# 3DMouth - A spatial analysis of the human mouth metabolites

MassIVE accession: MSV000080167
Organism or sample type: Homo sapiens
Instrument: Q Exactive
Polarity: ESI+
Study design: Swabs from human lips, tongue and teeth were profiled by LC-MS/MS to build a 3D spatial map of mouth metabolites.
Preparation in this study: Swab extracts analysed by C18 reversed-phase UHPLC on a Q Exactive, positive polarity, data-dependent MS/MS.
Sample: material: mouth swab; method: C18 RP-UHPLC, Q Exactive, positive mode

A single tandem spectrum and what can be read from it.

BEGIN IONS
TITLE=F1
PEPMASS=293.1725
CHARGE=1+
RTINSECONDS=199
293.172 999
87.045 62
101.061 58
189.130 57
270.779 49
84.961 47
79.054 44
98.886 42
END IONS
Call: Ion formula C15H26NaO4+; adduct and structure open. Another ion of the same compound would help confirm this.
Peaks:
  m/z 293.172 precursor
  m/z 189.130 C13H17O+
  m/z 101.061 C5H9O2+
  m/z 87.045 C4H7O2+
  m/z 79.054 C6H7+
